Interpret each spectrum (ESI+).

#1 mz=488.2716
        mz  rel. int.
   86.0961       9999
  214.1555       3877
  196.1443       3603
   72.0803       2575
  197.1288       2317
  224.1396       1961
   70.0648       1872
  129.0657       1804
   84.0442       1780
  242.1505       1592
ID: Ion C21H38N5O8+, likely [M+H]+ of C21H37N5O8; structure open. Estimated probability 0.94. Elutes at 197 s.
Structure candidates for C21H37N5O8 [M+H]+, most likely first: CC(C)CC(NC(=O)C(N)CCC(N)=O)C(=O)NC(C(=O)NC(CCC(=O)O)C(=O)O)C(C)C (in silico) (11%); CCC(C)C(NC(=O)C(N)CCC(N)=O)C(=O)NC(C(=O)NC(CCC(=O)O)C(=O)O)C(C)C (in silico) (3%); other (86%)
Peaks: 70.0648 C4H8N+; 72.0803 C4H10N+; 84.0442 C4H6NO+; 86.0961 C5H12N+; 129.0657 C5H9N2O2+; 196.1443 C10H18N3O+; 197.1288 C10H17N2O2+; 214.1555 C10H20N3O2+; 224.1396 C11H18N3O2+

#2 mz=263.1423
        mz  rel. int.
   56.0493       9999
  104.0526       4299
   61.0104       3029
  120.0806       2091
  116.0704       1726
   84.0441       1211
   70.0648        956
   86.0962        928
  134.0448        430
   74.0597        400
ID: Ion C11H23N2O3S+, likely [M+H]+ of C11H22N2O3S; structure open. Likely class: Carboxylic acids and derivatives. Estimated probability 0.96. Elutes at 183 s.
Structure candidates for C11H22N2O3S [M+H]+, most likely first: methionylisoleucine, CCC(C)C(NC(=O)C(N)CCSC)C(=O)O (30%); Met-Leu, CSCCC(N)C(=O)NC(CC(C)C)C(=O)O (17%); other (53%)
Peaks: 56.0493 C3H6N+; 61.0104 C2H5S+; 70.0648 C4H8N+; 84.0441 C4H6NO+; 86.0962 C5H12N+; 104.0526 C4H10NS+; 116.0704 C5H10NO2+; 120.0806 C8H10N+

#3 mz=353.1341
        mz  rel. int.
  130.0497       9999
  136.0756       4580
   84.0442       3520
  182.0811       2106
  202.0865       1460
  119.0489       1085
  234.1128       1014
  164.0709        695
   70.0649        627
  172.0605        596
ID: Ion C16H21N2O7+, likely [M+H]+ of C16H20N2O7; structure open. Estimated probability 0.97. Elutes at 198 s.
Structure candidates for C16H20N2O7 [M+H]+, most likely first: CC(=O)NC(CCC(=O)NC(Cc1ccc(O)cc1)C(=O)O)C(=O)O (in silico) (21%); other (79%)
Peaks: 70.0649 C4H8N+; 84.0442 C4H6NO+; 119.0489 C8H7O+; 130.0497 C5H8NO3+; 136.0756 C8H10NO+; 164.0709 C9H10NO2+; 172.0605 C7H10NO4+; 182.0811 C9H12NO3+; 202.0865 C12H12NO2+; 234.1128 C13H16NO3+

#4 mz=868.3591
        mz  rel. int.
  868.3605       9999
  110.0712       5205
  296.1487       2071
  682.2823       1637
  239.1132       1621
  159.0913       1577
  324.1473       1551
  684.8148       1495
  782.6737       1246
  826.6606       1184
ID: Ion C38H58N7O12S2+, likely [2M+NH4]+ of C19H27N3O6S; structure open. Another ion of the same compound would help confirm this. Estimated probability 0.92. Elutes at 202 s.
Peaks: 110.0712 C5H8N3+; 159.0913 C10H11N2+; 682.2823 C32H48N3O9S2+; 868.3605 C38H58N7O12S2+ (precursor)

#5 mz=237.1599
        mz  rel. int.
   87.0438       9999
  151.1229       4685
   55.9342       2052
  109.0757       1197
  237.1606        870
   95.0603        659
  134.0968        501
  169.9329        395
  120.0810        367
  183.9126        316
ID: Composition C13H21N2O2+; not identified further. Estimated probability 0.99. Elutes at 199 s.
Peaks: 87.0438 C4H7O2+; 95.0603 C5H7N2+; 109.0757 C6H9N2+; 134.0968 C9H12N+; 151.1229 C9H15N2+ loss of C4H6O2; 237.1606 C13H21N2O2+ (precursor)

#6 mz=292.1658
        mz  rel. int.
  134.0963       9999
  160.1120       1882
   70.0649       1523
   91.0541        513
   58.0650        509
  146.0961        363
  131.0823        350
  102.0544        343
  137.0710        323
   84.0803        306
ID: Level 4: C15H22N3O3+. Elutes at 196 s.
Peaks: 58.0650 C3H8N+; 70.0649 C4H8N+; 91.0541 C7H7+; 134.0963 C9H12N+; 160.1120 C11H14N+

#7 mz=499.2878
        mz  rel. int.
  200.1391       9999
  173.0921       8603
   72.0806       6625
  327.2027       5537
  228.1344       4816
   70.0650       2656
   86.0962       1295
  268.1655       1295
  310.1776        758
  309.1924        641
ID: Ion C22H39N6O7+, likely [M+H]+ of C22H38N6O7; structure open. Estimated probability 0.99. Elutes at 200 s.
Peaks: 70.0650 C4H8N+; 72.0806 C4H10N+; 86.0962 C5H12N+; 173.0921 C7H13N2O3+; 200.1391 C9H18N3O2+; 228.1344 C10H18N3O3+; 268.1655 C13H22N3O3+; 309.1924 C15H25N4O3+; 327.2027 C15H27N4O4+

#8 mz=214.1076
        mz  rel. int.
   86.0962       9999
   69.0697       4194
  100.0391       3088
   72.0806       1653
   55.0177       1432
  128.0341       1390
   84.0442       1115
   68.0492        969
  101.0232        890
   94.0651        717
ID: Composition C10H16NO4+; not identified further. Estimated probability 1.00. Elutes at 190 s.
Peaks: 55.0177 C3H3O+; 68.0492 C4H6N+; 69.0697 C5H9+; 72.0806 C4H10N+; 84.0442 C4H6NO+; 86.0962 C5H12N+; 94.0651 C6H8N+; 100.0391 C4H6NO2+; 101.0232 C4H5O3+; 128.0341 C5H6NO3+ loss of C5H10O

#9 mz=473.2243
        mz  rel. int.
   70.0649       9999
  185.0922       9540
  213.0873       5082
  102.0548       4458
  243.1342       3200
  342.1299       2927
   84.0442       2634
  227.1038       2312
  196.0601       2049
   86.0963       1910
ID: Ion C20H33N4O9+, likely [M+H]+ of C20H32N4O9; structure open. Estimated probability 1.00. Elutes at 189 s.
Peaks: 70.0649 C4H8N+; 84.0442 C4H6NO+; 86.0963 C5H12N+; 102.0548 C4H8NO2+; 185.0922 C8H13N2O3+; 196.0601 C9H10NO4+; 213.0873 C9H13N2O4+; 243.1342 C11H19N2O4+; 342.1299 C14H20N3O7+

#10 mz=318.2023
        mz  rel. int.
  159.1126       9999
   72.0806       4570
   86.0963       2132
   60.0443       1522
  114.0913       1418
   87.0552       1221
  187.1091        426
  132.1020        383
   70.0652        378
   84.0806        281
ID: Ion C14H28N3O5+, likely [M+H]+ of C14H27N3O5; structure open. Estimated probability 0.99. Elutes at 191 s.
Structure candidates for C14H27N3O5 [M+H]+, most likely first: Ser-Val-Leu, CC(C)CC(NC(=O)C(NC(=O)C(N)CO)C(C)C)C(=O)O (15%); Ser-Val-Ile, CCC(C)C(NC(=O)C(NC(=O)C(N)CO)C(C)C)C(=O)O (12%); other (73%)
Peaks: 60.0443 C2H6NO+; 72.0806 C4H10N+; 86.0963 C5H12N+; 87.0552 C3H7N2O+; 114.0913 C6H12NO+; 159.1126 C7H15N2O2+

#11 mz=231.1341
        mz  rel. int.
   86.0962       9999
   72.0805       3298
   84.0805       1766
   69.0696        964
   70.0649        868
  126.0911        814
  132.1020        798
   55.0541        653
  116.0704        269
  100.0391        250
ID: Composition C10H19N2O4+; not identified further. Estimated probability 0.99. Elutes at 194 s.
Peaks: 55.0541 C4H7+; 69.0696 C5H9+; 70.0649 C4H8N+; 72.0805 C4H10N+; 84.0805 C5H10N+; 86.0962 C5H12N+; 126.0911 C7H12NO+; 132.1020 C6H14NO2+ loss of C4H5NO2

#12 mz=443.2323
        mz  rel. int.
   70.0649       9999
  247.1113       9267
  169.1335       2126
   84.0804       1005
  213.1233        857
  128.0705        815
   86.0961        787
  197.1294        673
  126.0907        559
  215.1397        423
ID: Ion C20H35N4O5S+, likely [M+H]+ of C20H34N4O5S; structure open. Estimated probability 0.95. Elutes at 190 s.
Structure candidates for C20H34N4O5S [M+H]+, most likely first: CSCCC(NC(=O)C1CCCN1C(=O)C(NC(=O)C1CCCN1)C(C)C)C(=O)O (in silico) (21%); other (79%)
Peaks: 70.0649 C4H8N+; 84.0804 C5H10N+; 86.0961 C5H12N+; 126.0907 C7H12NO+; 128.0705 C6H10NO2+; 169.1335 C9H17N2O+; 213.1233 C10H17N2O3+; 215.1397 C10H19N2O3+

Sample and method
Organism: Amycolatopsis japonicum
Mass spectrometer: Orbitrap ID-X
Preparation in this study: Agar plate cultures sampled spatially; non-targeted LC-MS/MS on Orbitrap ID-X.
Setting: agar plate
Genotype: EDDS gene deletion mutant
Dataset: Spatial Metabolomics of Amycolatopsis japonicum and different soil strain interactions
